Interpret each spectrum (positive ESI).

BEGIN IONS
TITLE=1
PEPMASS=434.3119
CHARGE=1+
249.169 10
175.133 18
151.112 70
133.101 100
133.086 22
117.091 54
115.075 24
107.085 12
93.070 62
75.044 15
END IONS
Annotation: Ion C22H44NO7+, likely [M+NH4]+ of C22H40O7; structure open. Observed at 8.9 min.
Peak formulas, by exact mass: m/z 249.169 C12H25O5+ | m/z 175.133 C9H19O3+ | m/z 151.112 C10H15O+ | m/z 133.101 C10H13+ | m/z 133.086 C6H13O3+ | m/z 117.091 C6H13O2+ | m/z 115.075 C6H11O2+ | m/z 107.085 C8H11+ | m/z 93.070 C7H9+ | m/z 75.044 C3H7O2+

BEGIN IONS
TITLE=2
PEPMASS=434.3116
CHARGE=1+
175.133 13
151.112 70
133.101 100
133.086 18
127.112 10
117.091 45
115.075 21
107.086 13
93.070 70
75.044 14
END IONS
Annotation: Ion C22H44NO7+, likely [M+NH4]+ of C22H40O7; structure open. Observed at 8.6 min.
Peak formulas, by exact mass: m/z 175.133 C9H19O3+ | m/z 151.112 C10H15O+ | m/z 133.101 C10H13+ | m/z 133.086 C6H13O3+ | m/z 127.112 C8H15O+ | m/z 117.091 C6H13O2+ | m/z 115.075 C6H11O2+ | m/z 107.086 C8H11+ | m/z 93.070 C7H9+ | m/z 75.044 C3H7O2+

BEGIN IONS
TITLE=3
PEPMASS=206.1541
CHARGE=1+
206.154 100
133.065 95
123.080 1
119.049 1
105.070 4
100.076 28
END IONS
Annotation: Ion C13H20NO+, likely [M+H]+ of C13H19NO; structure open. Likely class: Benzene and substituted derivatives. Observed at 8.5 min.
Peak formulas, by exact mass: m/z 206.154 C13H20NO+ precursor | m/z 133.065 C9H9O+ | m/z 100.076 C5H10NO+

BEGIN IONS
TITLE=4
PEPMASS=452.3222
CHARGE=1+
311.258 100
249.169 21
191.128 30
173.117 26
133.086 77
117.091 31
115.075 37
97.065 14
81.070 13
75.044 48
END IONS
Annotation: Ion C22H46NO8+, likely [M+NH4]+ of C22H42O8; structure open. Observed at 9.7 min.
Peak formulas, by exact mass: m/z 311.258 C19H35O3+ | m/z 249.169 C12H25O5+ | m/z 191.128 C9H19O4+ | m/z 173.117 C9H17O3+ | m/z 133.086 C6H13O3+ | m/z 117.091 C6H13O2+ | m/z 115.075 C6H11O2+ | m/z 97.065 C6H9O+ | m/z 81.070 C6H9+ | m/z 75.044 C3H7O2+

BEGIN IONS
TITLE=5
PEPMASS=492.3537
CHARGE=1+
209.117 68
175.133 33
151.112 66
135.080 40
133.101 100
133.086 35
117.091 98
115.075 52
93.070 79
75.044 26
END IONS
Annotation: Ion C25H50NO8+, likely [M+NH4]+ of C25H46O8; structure open. Observed at 9.4 min.
Peak formulas, by exact mass: m/z 209.117 C12H17O3+ | m/z 175.133 C9H19O3+ | m/z 151.112 C10H15O+ | m/z 135.080 C9H11O+ | m/z 133.101 C10H13+ | m/z 133.086 C6H13O3+ | m/z 117.091 C6H13O2+ | m/z 115.075 C6H11O2+ | m/z 93.070 C7H9+ | m/z 75.044 C3H7O2+

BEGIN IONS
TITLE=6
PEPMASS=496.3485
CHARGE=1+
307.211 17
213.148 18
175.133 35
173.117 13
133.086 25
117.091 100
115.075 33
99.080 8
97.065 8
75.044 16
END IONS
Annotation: Ion C24H50NO9+, likely [M+NH4]+ of C24H46O9; structure open. Observed at 8.7 min.
Peak formulas, by exact mass: m/z 307.211 C15H31O6+ | m/z 213.148 C12H21O3+ | m/z 175.133 C9H19O3+ | m/z 173.117 C9H17O3+ | m/z 133.086 C6H13O3+ | m/z 117.091 C6H13O2+ | m/z 115.075 C6H11O2+ | m/z 99.080 C6H11O+ | m/z 97.065 C6H9O+ | m/z 75.044 C3H7O2+

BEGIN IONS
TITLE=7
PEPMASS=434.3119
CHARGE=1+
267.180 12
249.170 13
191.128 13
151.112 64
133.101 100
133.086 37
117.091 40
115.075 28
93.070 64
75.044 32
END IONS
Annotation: Ion C22H44NO7+, likely [M+NH4]+ of C22H40O7; structure open. Observed at 9.0 min.
Peak formulas, by exact mass: m/z 267.180 C12H27O6+ | m/z 249.170 C12H25O5+ | m/z 191.128 C9H19O4+ | m/z 151.112 C10H15O+ | m/z 133.101 C10H13+ | m/z 133.086 C6H13O3+ | m/z 117.091 C6H13O2+ | m/z 115.075 C6H11O2+ | m/z 93.070 C7H9+ | m/z 75.044 C3H7O2+

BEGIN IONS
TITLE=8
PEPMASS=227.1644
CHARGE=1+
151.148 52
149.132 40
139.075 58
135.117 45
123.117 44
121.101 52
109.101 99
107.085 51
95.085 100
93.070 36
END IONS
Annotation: Ion C13H23O3+, likely [M+H]+ of C13H22O3; structure open. Observed at 9.7 min.
Peak formulas, by exact mass: m/z 151.148 C11H19+ | m/z 149.132 C11H17+ | m/z 139.075 C8H11O2+ | m/z 135.117 C10H15+ | m/z 123.117 C9H15+ | m/z 121.101 C9H13+ | m/z 109.101 C8H13+ | m/z 107.085 C8H11+ | m/z 95.085 C7H11+ | m/z 93.070 C7H9+

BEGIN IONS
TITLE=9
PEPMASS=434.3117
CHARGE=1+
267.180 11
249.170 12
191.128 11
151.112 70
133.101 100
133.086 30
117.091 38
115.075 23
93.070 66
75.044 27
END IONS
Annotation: Ion C22H44NO7+, likely [M+NH4]+ of C22H40O7; structure open. Observed at 8.7 min.
Peak formulas, by exact mass: m/z 267.180 C12H27O6+ | m/z 249.170 C12H25O5+ | m/z 191.128 C9H19O4+ | m/z 151.112 C10H15O+ | m/z 133.101 C10H13+ | m/z 133.086 C6H13O3+ | m/z 117.091 C6H13O2+ | m/z 115.075 C6H11O2+ | m/z 93.070 C7H9+ | m/z 75.044 C3H7O2+

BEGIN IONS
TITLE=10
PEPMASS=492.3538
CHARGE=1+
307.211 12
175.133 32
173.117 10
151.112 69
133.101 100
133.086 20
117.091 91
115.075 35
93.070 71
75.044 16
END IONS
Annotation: Ion C25H50NO8+, likely [M+NH4]+ of C25H46O8; structure open. Observed at 9.3 min.
Peak formulas, by exact mass: m/z 307.211 C15H31O6+ | m/z 175.133 C9H19O3+ | m/z 173.117 C9H17O3+ | m/z 151.112 C10H15O+ | m/z 133.101 C10H13+ | m/z 133.086 C6H13O3+ | m/z 117.091 C6H13O2+ | m/z 115.075 C6H11O2+ | m/z 93.070 C7H9+ | m/z 75.044 C3H7O2+

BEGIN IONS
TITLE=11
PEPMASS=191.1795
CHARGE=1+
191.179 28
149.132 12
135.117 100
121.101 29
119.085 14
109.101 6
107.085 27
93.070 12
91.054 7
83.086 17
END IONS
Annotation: Composition C14H23+; not identified further. Observed at 9.5 min.
Peak formulas, by exact mass: m/z 191.179 C14H23+ precursor | m/z 149.132 C11H17+ | m/z 135.117 C10H15+ | m/z 121.101 C9H13+ | m/z 119.085 C9H11+ | m/z 109.101 C8H13+ | m/z 107.085 C8H11+ | m/z 93.070 C7H9+ | m/z 91.054 C7H7+ | m/z 83.086 C6H11+

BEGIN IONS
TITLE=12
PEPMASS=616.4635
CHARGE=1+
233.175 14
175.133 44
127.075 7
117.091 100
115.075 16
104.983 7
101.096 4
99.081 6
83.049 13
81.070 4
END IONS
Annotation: [M+NH4]+ of C30H62O11: PPG (10), CC(O)COC(C)COC(C)COC(C)COC(C)COC(C)COC(C)COC(C)COC(C)COC(C)CO, or an isomer much like it. Likely class: Organooxygen compounds. Observed at 9.1 min.
Ranked candidates for C30H62O11 [M+NH4]+: PPG (10), CC(O)COC(C)COC(C)COC(C)COC(C)COC(C)COC(C)COC(C)COC(C)COC(C)CO (47%) | CC(O)COC(C)COC(C)COC(C)COC(C)COCC(C)OCC(C)OCC(C)OCC(C)OCC(C)O (10%) | none of these (43%)
Peak formulas, by exact mass: m/z 233.175 C12H25O4+ | m/z 175.133 C9H19O3+ | m/z 127.075 C7H11O2+ | m/z 117.091 C6H13O2+ | m/z 115.075 C6H11O2+ | m/z 104.983 C2HO5+ | m/z 101.096 C6H13O+ | m/z 99.081 C6H11O+ | m/z 83.049 C5H7O+ | m/z 81.070 C6H9+

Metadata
Source given for the study: environmental samples
MS platform: Q Exactive
Preparation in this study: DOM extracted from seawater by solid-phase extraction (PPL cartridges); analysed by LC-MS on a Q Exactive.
Run details: method: Q Exactive LC-MS; material: coral reef seawater dissolved organic matter; setting: coral reef; extract: solid-phase extraction (PPL)
Study: DOM - Curacao Coral Reef
Tags: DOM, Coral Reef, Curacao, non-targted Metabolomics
